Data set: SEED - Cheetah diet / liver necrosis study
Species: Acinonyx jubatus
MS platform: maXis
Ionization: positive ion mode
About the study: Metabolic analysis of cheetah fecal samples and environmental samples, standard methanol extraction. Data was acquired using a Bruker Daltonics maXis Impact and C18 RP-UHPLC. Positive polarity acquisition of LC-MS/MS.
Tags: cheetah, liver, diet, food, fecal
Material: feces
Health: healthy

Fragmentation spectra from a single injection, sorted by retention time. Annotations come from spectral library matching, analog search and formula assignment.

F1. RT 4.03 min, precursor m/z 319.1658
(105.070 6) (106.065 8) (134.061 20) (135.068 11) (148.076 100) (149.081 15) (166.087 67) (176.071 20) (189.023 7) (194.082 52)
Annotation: Main product ions: 194.082 C10H12NO3+, 166.087 C9H12NO2+, 148.076 C9H10NO+, 134.061 C8H8NO+. Likely formula C17H22N2O4 ([M+H]+, ion C17H23N2O4+). Estimated probability 0.88.

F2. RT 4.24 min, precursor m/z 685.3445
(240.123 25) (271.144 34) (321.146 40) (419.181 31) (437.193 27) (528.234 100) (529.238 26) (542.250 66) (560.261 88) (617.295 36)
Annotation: No confident match or formula.

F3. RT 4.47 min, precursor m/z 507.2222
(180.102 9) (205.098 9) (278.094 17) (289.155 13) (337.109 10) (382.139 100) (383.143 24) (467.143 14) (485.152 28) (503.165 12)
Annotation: Unassigned.

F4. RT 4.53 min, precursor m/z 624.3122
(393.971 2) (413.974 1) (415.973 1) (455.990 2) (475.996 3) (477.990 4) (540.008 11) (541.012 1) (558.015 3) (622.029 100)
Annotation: Unknown.

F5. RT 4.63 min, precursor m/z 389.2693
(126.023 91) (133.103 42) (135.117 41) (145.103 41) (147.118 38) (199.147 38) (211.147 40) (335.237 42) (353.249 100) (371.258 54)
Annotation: Fragments: 371.258 C24H35O3+, 353.249 C24H33O2+. Ion formula C24H37O4+; adduct and structure open. Likely class: Steroids and steroid derivatives. Estimated probability 1.00.
Chance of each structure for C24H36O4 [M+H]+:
  0.07 3,12-Diketocholanic acid, CC(CCC(=O)O)C1CCC2C3CCC4CC(=O)CCC4(C)C3CC(=O)C12C
  0.05 3,6-Diketocholanic acid, CC(CCC(=O)O)C1CCC2C3CC(=O)C4CC(=O)CCC4(C)C3CCC12C
  0.04 3,7-Diketocholanic acid, CC(CCC(=O)O)C1CCC2C3C(=O)CC4CC(=O)CCC4(C)C3CCC12C
  0.84 other

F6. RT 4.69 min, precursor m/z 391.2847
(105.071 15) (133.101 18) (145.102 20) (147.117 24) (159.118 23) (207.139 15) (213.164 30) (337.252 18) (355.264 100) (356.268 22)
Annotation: Fragment formulas: 355.264 C24H35O2+, 213.164 C16H21+, 159.118 C12H15+, 147.117 C11H15+, 145.102 C11H13+, 133.101 C10H13+. Likely formula C24H38O4 ([M+H]+, ion C24H39O4+). Likely class: Steroids and steroid derivatives. Estimated probability 0.79.
Chance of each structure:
  0.16 CC(CCC(=O)O)C1CCC2C3CC(=O)C4CC(O)CCC4(C)C3CCC12C as [M+H]+
  0.06 3beta,7beta-Dihydroxychol-5-en-24-oic Acid, CC(CCC(=O)O)C1CCC2C3C(O)C=C4CC(O)CCC4(C)C3CCC12C as [M+H]+
  0.04 Muricholic acid, CC(CCC(=O)O)C1CCC2C3C(O)C(O)C4CC(O)CCC4(C)C3CCC12C as [M+H-H2O]+
  0.04 12alpha-hydroxy-3-oxo-5beta-cholan-24-oate, CC(CCC(=O)O)C1CCC2C3CCC4CC(=O)CCC4(C)C3CC(O)C12C as [M+H]+
  0.70 other

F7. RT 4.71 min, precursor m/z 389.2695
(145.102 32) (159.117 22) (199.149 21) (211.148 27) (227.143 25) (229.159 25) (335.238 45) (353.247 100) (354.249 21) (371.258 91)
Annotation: Peaks explained: 371.258 C24H35O3+, 353.247 C24H33O2+. Ion formula C24H37O4+; adduct and structure open. Likely class: Steroids and steroid derivatives. Estimated probability 1.00.

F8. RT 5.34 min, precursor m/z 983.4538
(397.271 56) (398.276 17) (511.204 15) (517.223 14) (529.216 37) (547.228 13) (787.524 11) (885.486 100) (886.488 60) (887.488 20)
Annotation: Not annotated.

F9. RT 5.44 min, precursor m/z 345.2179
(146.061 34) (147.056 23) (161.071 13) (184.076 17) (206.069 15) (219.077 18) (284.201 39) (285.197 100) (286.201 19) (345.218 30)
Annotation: Assigned ions: 285.197 C18H25N2O+, 284.201 C19H26NO+. Likely formula C20H28N2O3 ([M+H]+, ion C20H29N2O3+). Estimated probability 0.85.

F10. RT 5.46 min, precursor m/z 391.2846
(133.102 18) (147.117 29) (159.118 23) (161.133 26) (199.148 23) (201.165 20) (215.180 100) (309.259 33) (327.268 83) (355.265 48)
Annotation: Neutral losses: H4O2 (two waters) to 355.265. [M+H]+, C24H38O4, CC(CCC(=O)O)C1CCC2C3CCC4CC(O)CCC4(C)C3CC(=O)C12C, 12-Ketolithocholic acid [level 2]. (Steroids and steroid derivatives)

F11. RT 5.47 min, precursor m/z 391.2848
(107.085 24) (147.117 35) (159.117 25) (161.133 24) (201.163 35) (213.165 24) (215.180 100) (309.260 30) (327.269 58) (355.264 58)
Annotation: Assigned ions: 355.264 C24H35O2+, 327.269 C23H35O+, 309.260 C23H33+, 215.180 C16H23+, 159.117 C12H15+, 147.117 C11H15+. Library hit: 12-Ketolithocholic acid; C24H38O4; [M+H]+; CC(CCC(=O)O)C1CCC2C3CCC4CC(O)CCC4(C)C3CC(=O)C12C. Compound class: Lipids and lipid-like molecules > Steroids and steroid derivatives.

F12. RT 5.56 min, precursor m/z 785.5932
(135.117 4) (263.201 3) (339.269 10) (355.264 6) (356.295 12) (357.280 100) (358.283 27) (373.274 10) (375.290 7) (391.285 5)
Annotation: Main product ions: 357.280 C24H37O2+, 339.269 C24H35O+. Ion formula C48H81O8+; adduct and structure open. Likely class: Steroids and steroid derivatives. Estimated probability 1.00.
Chance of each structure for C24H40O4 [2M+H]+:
  0.30 Deoxycholic acid, CC(CCC(=O)O)C1CCC2C3CCC4CC(O)CCC4(C)C3CC(O)C12C
  0.13 ChenoDeoxyCholic acid, CC(CCC(=O)O)C1CCC2C3C(O)CC4CC(O)CCC4(C)C3CCC12C
  0.05 Hyodeoxycholic acid, CC(CCC(=O)O)C1CCC2C3CC(O)C4CC(O)CCC4(C)C3CCC12C
  0.04 CC(CCC(=O)O)C1CCC2C3CCC4CC(O)CCC4(C)C3C(O)CC12C
  0.03 1beta,3alpha-Dihydroxy-5beta-cholan-24-oic Acid, CC(CCC(=O)O)C1CCC2C3CCC4CC(O)CC(O)C4(C)C3CCC12C
  0.45 other

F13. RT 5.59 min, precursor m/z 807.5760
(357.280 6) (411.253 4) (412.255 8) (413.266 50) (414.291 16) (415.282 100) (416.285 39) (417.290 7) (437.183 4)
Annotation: Ion formula C48H80NaO8+; adduct and structure open. Likely class: Steroids and steroid derivatives. Estimated probability 1.00.

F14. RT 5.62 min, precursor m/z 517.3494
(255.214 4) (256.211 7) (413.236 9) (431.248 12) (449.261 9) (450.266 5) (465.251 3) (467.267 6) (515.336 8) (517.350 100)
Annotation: Not annotated.

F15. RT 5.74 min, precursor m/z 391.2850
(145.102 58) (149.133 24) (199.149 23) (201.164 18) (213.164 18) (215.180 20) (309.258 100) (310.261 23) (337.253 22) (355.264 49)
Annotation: 12-Ketolithocholic acid, C24H38O4, [M+H]+, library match (level 2). SMILES CC(CCC(=O)O)C1CCC2C3CCC4CC(O)CCC4(C)C3CC(=O)C12C. Compound class: Lipids and lipid-like molecules / Steroids and steroid derivatives.

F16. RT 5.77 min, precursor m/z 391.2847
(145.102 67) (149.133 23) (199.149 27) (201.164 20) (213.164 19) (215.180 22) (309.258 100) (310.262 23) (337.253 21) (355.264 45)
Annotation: Main product ions: 355.264 C24H35O2+, 309.258 C23H33+, 215.180 C16H23+, 199.149 C15H19+, 149.133 C11H17+, 145.102 C11H13+. [M+H]+ of 12-Ketolithocholic acid (C24H38O4); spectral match. CC(CCC(=O)O)C1CCC2C3CCC4CC(O)CCC4(C)C3CC(=O)C12C. Compound class: Steroids and steroid derivatives.

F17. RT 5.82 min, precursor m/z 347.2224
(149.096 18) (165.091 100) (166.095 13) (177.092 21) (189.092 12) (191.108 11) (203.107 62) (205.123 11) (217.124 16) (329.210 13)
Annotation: Likely formula C21H30O4 ([M+H]+, ion C21H31O4+). Estimated probability 0.94.
Chance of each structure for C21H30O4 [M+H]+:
  0.13 Cc1c(C)c2c(c(C)c1O)C=CC(C)(CCCC(C)CCC(=O)O)O2 (in silico)
  0.87 other

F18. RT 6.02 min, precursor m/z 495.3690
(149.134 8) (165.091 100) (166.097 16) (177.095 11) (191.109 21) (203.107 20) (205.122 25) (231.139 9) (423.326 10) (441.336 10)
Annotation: Peaks explained: 441.336 C29H45O3+, 423.326 C29H43O2+, 203.107 C13H15O2+, 165.091 C10H13O2+. Likely formula C29H50O6 ([M+H]+, ion C29H51O6+). Likely class: Prenol lipids. Estimated probability 0.96.

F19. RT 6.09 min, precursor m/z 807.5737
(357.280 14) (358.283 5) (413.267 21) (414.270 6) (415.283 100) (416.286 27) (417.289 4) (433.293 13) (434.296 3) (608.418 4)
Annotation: Assigned ions: 415.283 C24H40NaO4+, 413.267 C24H38NaO4+. Ion formula C48H80NaO8+; adduct and structure open. Likely class: Steroids and steroid derivatives. Estimated probability 1.00.

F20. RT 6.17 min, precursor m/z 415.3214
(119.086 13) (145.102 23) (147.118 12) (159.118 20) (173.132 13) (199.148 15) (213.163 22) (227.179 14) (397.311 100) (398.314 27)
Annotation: Fragments: 397.311 C27H41O2+, 159.118 C12H15+, 145.102 C11H13+. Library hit: trihydroxycholestanoic acid; C27H46O5; [M+H-2H2O]+; CC(CCCC(C)C1CCC2C3C(O)CC4CC(O)CCC4(C)C3CC(O)C12C)C(=O)O. Class: Steroids and steroid derivatives.

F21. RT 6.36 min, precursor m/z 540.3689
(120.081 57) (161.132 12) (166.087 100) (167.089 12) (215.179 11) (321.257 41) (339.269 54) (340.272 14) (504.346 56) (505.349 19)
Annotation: Fragment formulas: 339.269 C24H35O+, 321.257 C24H33+, 166.087 C9H12NO2+, 161.132 C12H17+, 120.081 C8H10N+. C33H49NO5, seen as [M+H]+. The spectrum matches Phe-DCA, CC(CCC(=O)NC(Cc1ccccc1)C(=O)O)C1CCC2C3CCC4CC(O)CCC4(C)C3CC(O)C12C (MSI level 2). Alternative with the same formula: Phenylalanine conjugated chenodeoxycholic acid (CC(CCC(=O)NC(Cc1ccccc1)C(=O)O)C1CCC2C3C(O)CC4CC(O)CCC4(C)C3CCC12C).

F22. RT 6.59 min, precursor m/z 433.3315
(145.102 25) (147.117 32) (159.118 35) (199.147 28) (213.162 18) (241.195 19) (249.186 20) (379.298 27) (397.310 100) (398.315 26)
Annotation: Assigned ions: 397.310 C27H41O2+, 159.118 C12H15+. Ion formula C27H45O4+; adduct and structure open. Likely class: Steroids and steroid derivatives. Estimated probability 1.00.
Chance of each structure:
  0.09 3beta,4beta-dihydroxycholest-5-en-26-oate, CC(CCCC(C)C1CCC2C3CC=C4C(O)C(O)CCC4(C)C3CCC12C)C(=O)O as [M+H]+
  0.08 3beta,7alpha-Dihydroxy-5-cholestenoate, CC(CCCC(C)C1CCC2C3C(O)C=C4CC(O)CCC4(C)C3CCC12C)C(=O)O as [M+H]+
  0.04 CC(CCCC(C)C1CC(O)C2C3C(O)CC4CC(O)CCC4(C)C3CCC12C)C(=O)O as [M+H-H2O]+
  0.79 other

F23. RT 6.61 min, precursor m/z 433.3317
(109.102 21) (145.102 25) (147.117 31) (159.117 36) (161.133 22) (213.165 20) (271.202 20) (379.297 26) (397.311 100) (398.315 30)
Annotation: Main product ions: 397.311 C27H41O2+, 161.133 C12H17+, 159.117 C12H15+, 147.117 C11H15+, 145.102 C11H13+, 109.102 C8H13+. Ion formula C27H45O4+; adduct and structure open. Likely class: Steroids and steroid derivatives. Estimated probability 1.00.

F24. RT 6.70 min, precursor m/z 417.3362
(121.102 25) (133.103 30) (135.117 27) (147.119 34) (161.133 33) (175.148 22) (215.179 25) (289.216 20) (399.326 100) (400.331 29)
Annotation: Fragments: 399.326 C27H43O2+, 175.148 C13H19+, 161.133 C12H17+, 135.117 C10H15+, 133.103 C10H13+, 121.102 C9H13+. Ion formula C27H45O3+; adduct and structure open. Likely class: Steroids and steroid derivatives. Estimated probability 1.00.

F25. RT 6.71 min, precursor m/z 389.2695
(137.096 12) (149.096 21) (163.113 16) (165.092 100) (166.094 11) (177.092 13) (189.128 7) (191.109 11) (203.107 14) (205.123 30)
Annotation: Assigned ions: 205.123 C13H17O2+, 165.092 C10H13O2+. Ion formula C24H37O4+; adduct and structure open. Estimated probability 1.00.

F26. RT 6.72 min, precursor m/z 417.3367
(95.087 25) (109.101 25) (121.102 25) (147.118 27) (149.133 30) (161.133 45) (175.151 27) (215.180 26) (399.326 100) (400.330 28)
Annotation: Assigned ions: 399.326 C27H43O2+, 161.133 C12H17+. Ion formula C27H45O3+; adduct and structure open. Likely class: Steroids and steroid derivatives. Estimated probability 1.00.

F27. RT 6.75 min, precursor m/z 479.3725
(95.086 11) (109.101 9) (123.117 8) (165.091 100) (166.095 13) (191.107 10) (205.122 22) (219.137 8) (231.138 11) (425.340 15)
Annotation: Main product ions: 231.138 C15H19O2+, 205.122 C13H17O2+, 165.091 C10H13O2+, 95.086 C7H11+. Likely formula C29H50O5 ([M+H]+, ion C29H51O5+). Likely class: Prenol lipids. Estimated probability 0.95.
Chance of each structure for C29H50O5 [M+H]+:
  0.29 Cc1c(C)c2c(c(C)c1O)CCC(C)(CCCC(C)CCCC(C)(O)CCC(O)C(C)(C)O)O2
  0.09 Cc1c(C)c2c(c(C)c1O)CCC(C)(CCCC(CO)CCCC(CO)CCCC(C)CO)O2
  0.08 CCC(O)C(O)CCC(C)(O)CCCC(C)CCCC1(C)CCc2c(C)c(O)c(C)c(C)c2O1
  0.54 other

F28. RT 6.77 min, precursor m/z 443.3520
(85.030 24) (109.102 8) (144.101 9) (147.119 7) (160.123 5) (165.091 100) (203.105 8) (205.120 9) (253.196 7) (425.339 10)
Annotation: Fragment formulas: 253.196 C19H25+, 165.091 C10H13O2+, 109.102 C8H13+, 85.030 C4H5O2+. Ion formula C29H47O3+; adduct and structure open. Likely class: Prenol lipids. Estimated probability 0.99.
Chance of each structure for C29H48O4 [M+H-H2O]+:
  0.29 13'-carboxy-alpha-tocopherol, Cc1c(C)c2c(c(C)c1O)CCC(C)(CCCC(C)CCCC(C)CCCC(C)C(=O)O)O2
  0.71 other

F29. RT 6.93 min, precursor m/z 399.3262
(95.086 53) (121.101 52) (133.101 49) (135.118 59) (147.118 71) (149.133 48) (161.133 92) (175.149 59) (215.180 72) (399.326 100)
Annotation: Fragment formulas: 215.180 C16H23+, 161.133 C12H17+. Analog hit: 5beta-Cholestane-3alpha,7alpha,26-triol | CC(CO)CCCC(C)C1CCC2C3C(O)CC4CC(O)CCC4(C)C3CCC12C | [M+H-2H2O]+ | delta +13.9793 | +O -H2. Ion formula C27H43O2+. Probably CH2 oxidized to a carbonyl; the site is not known.

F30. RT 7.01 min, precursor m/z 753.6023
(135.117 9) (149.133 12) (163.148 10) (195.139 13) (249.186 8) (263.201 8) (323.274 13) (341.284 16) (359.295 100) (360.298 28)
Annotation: Assigned ions: 359.295 C24H39O2+, 341.284 C24H37O+, 323.274 C24H35+, 195.139 C12H19O2+, 163.148 C12H19+, 149.133 C11H17+. Ion formula C48H81O6+; adduct and structure open. Likely class: Steroids and steroid derivatives. Estimated probability 1.00.
